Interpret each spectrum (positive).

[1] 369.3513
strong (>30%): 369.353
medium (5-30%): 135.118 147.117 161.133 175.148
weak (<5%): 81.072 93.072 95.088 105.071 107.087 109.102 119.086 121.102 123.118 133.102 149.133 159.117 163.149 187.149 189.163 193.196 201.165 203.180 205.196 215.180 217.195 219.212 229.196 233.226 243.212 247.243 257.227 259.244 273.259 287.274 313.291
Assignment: Composition C27H45+; not identified further. Class: Steroids and steroid derivatives. Confidence 1.00. tR 11.1 min.
Fragment ions: 107.087 C8H11+; 109.102 C8H13+; 119.086 C9H11+; 121.102 C9H13+; 123.118 C9H15+; 133.102 C10H13+; 135.118 C10H15+; 147.117 C11H15+; 149.133 C11H17+; 159.117 C12H15+; 161.133 C12H17+; 163.149 C12H19+; 175.148 C13H19+; 187.149 C14H19+; 189.163 C14H21+; 193.196 C14H25+; 201.165 C15H21+; 203.180 C15H23+; 205.196 C15H25+; 215.180 C16H23+; 217.195 C16H25+; 219.212 C16H27+; 229.196 C17H25+; 233.226 C17H29+; 243.212 C18H27+; 247.243 C18H31+; 257.227 C19H29+; 259.244 C19H31+; 273.259 C20H33+ loss of C7H12; 287.274 C21H35+ loss of C6H10; 313.291 C23H37+ loss of C4H8; 369.353 C27H45+ precursor

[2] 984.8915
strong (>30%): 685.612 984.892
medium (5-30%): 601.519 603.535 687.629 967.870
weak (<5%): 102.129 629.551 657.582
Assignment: triacylglycerol; TG 60:4; C63H114O6; [M+NH4]+. Sum composition; the individual chains are not resolved. tR 11.0 min.
Fragment ions: 102.129 C6H16N+; 601.519 C39H69O4+; 603.535 C39H71O4+; 629.551 C41H73O4+; 657.582 C43H77O4+; 685.612 C45H81O4+; 687.629 C45H83O4+; 967.870 C63H115O6+ loss of NH3; 984.892 C63H118NO6+ precursor

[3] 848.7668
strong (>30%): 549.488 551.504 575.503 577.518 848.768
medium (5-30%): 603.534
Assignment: triacylglycerol; TG 50:2; C53H98O6; [M+NH4]+. Only the total of carbons and double bonds is known. tR 11.0 min.
Fragment ions: 549.488 C35H65O4+; 551.504 C35H67O4+; 575.503 C37H67O4+; 577.518 C37H69O4+; 603.534 C39H71O4+; 848.768 C53H102NO6+ precursor

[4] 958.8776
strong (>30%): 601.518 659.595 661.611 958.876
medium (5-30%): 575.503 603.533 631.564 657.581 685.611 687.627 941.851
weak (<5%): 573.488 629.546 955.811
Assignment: Lipid: TG 58:3 (C61H112O6, [M+NH4]+). tR 11.1 min.
Fragment ions: 573.488 C37H65O4+; 575.503 C37H67O4+; 601.518 C39H69O4+; 603.533 C39H71O4+; 631.564 C41H75O4+; 657.581 C43H77O4+; 659.595 C43H79O4+; 661.611 C43H81O4+; 685.611 C45H81O4+; 687.627 C45H83O4+; 941.851 C61H113O6+ loss of NH3; 958.876 C61H116NO6+ precursor

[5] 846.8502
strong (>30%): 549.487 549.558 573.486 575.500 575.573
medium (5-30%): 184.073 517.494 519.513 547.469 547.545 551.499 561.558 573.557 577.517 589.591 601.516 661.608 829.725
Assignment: Unassigned. tR 11.2 min.

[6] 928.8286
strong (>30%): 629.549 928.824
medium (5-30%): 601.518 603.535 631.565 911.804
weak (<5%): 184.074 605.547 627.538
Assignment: [M+NH4]+ of TG 56:4, C59H106O6 (rule-based lipid annotation). tR 11.0 min.
Fragment ions: 601.518 C39H69O4+; 603.535 C39H71O4+; 627.538 C41H71O4+; 629.549 C41H73O4+; 631.565 C41H75O4+; 911.804 C59H107O6+ loss of NH3; 928.824 C59H110NO6+ precursor

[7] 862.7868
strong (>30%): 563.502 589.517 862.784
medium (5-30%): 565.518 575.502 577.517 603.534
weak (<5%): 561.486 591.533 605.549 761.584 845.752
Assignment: Level 3: TG 51:2 | C54H100O6 | [M+NH4]+. tR 11.1 min.
Fragment ions: 563.502 C36H67O4+; 565.518 C36H69O4+; 575.502 C37H67O4+; 577.517 C37H69O4+; 589.517 C38H69O4+; 591.533 C38H71O4+; 603.534 C39H71O4+; 605.549 C39H73O4+; 862.784 C54H104NO6+ precursor

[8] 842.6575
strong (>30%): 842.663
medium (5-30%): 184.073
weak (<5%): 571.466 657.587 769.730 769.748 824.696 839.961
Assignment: Fragments are those of a phosphatidylcholine. Mass fits PC 40:2, C48H92NO8P, as [M+H]+. Sum composition; the individual chains are not resolved. tR 11.0 min.
Fragment ions: 184.073 C5H15NO4P+; 842.663 C48H93NO8P+ precursor

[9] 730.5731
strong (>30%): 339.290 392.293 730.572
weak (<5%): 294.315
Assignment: Composition C41H81NO7P+; not identified further. Confidence 1.00. tR 11.0 min.
Fragment ions: 294.315 C20H40N+; 339.290 C21H39O3+; 392.293 C20H43NO4P+; 730.572 C41H81NO7P+ precursor

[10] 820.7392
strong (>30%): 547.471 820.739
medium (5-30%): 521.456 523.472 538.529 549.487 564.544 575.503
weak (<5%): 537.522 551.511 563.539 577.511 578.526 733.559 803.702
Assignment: [M+NH4]+ of TG 48:2, C51H94O6 (rule-based lipid annotation). Only the total of carbons and double bonds is known. tR 10.9 min.
Fragment ions: 521.456 C33H61O4+; 523.472 C33H63O4+; 537.522 C35H69O3+; 547.471 C35H63O4+; 549.487 C35H65O4+; 563.539 C37H71O3+; 575.503 C37H67O4+; 820.739 C51H98NO6+ precursor

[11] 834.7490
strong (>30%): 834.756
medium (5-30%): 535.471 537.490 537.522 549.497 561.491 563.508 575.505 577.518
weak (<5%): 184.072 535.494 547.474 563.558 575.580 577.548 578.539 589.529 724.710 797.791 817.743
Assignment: [M+NH4]+ of TG 49:2, C52H96O6 (rule-based lipid annotation). Sum composition; the individual chains are not resolved. tR 11.0 min.
Fragment ions: 535.471 C34H63O4+; 537.490 C34H65O4+; 537.522 C35H69O3+; 547.474 C35H63O4+; 561.491 C36H65O4+; 563.508 C36H67O4+; 575.505 C37H67O4+; 575.580 C39H75O2+; 577.518 C37H69O4+; 834.756 C52H100NO6+ precursor

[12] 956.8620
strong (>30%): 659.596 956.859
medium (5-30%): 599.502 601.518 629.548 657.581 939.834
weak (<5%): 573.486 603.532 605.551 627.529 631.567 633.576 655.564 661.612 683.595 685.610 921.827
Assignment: Lipid: TG 58:4 (C61H110O6, [M+NH4]+). tR 10.9 min.
Fragment ions: 573.486 C37H65O4+; 599.502 C39H67O4+; 601.518 C39H69O4+; 605.551 C39H73O4+; 629.548 C41H73O4+; 631.567 C41H75O4+; 655.564 C43H75O4+; 657.581 C43H77O4+; 659.596 C43H79O4+; 661.612 C43H81O4+; 683.595 C45H79O4+; 921.827 C61H109O5+ loss of H2O + NH3; 939.834 C61H111O6+ loss of NH3; 956.859 C61H114NO6+ precursor

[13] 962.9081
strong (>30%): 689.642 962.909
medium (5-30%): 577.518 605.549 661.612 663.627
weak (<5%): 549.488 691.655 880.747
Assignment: Lipid: TG 58:1 (C61H116O6, [M+NH4]+). tR 11.6 min.
Fragment ions: 549.488 C35H65O4+; 577.518 C37H69O4+; 605.549 C39H73O4+; 661.612 C43H81O4+; 663.627 C43H83O4+; 689.642 C45H85O4+; 962.909 C61H120NO6+ precursor

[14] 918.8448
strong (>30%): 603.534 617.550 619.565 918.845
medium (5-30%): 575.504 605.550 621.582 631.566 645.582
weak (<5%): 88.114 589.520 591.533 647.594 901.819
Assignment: Level 3: TG 55:2 | C58H108O6 | [M+NH4]+. tR 10.9 min.
Fragment ions: 575.504 C37H67O4+; 589.520 C38H69O4+; 591.533 C38H71O4+; 603.534 C39H71O4+; 605.550 C39H73O4+; 617.550 C40H73O4+; 619.565 C40H75O4+; 621.582 C40H77O4+; 631.566 C41H75O4+; 645.582 C42H77O4+; 901.819 C58H109O6+ loss of NH3; 918.845 C58H112NO6+ precursor

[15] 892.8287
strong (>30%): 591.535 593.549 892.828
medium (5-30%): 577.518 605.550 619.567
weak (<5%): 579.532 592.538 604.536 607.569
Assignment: Lipid: TG 53:1 (C56H106O6, [M+NH4]+). tR 10.9 min.
Fragment ions: 577.518 C37H69O4+; 591.535 C38H71O4+; 593.549 C38H73O4+; 605.550 C39H73O4+; 607.569 C39H75O4+; 619.567 C40H75O4+; 892.828 C56H110NO6+ precursor

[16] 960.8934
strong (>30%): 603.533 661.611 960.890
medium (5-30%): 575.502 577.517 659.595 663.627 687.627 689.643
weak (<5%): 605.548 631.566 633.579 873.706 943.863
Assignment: triacylglycerol; TG 58:2; C61H114O6; [M+NH4]+. tR 11.3 min.
Fragment ions: 575.502 C37H67O4+; 577.517 C37H69O4+; 603.533 C39H71O4+; 631.566 C41H75O4+; 659.595 C43H79O4+; 661.611 C43H81O4+; 663.627 C43H83O4+; 687.627 C45H83O4+; 689.643 C45H85O4+; 960.890 C61H118NO6+ precursor

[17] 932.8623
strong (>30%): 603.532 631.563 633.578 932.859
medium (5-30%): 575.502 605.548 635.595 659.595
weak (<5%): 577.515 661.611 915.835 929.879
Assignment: triacylglycerol; TG 56:2; C59H110O6; [M+NH4]+. tR 11.1 min.
Fragment ions: 575.502 C37H67O4+; 603.532 C39H71O4+; 635.595 C41H79O4+; 659.595 C43H79O4+; 661.611 C43H81O4+; 915.835 C59H111O6+ loss of NH3; 932.859 C59H114NO6+ precursor

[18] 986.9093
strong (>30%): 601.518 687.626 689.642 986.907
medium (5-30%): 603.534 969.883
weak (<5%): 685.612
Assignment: triacylglycerol; TG 60:3; C63H116O6; [M+NH4]+. tR 11.3 min.
Fragment ions: 601.518 C39H69O4+; 603.534 C39H71O4+; 685.612 C45H81O4+; 689.642 C45H85O4+; 969.883 C63H117O6+ loss of NH3; 986.907 C63H120NO6+ precursor

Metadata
Sample origin: Mus musculus
This injection: health: diabetic; enos background: +/+; material: sciatic nerve; genotype: db/db
Title: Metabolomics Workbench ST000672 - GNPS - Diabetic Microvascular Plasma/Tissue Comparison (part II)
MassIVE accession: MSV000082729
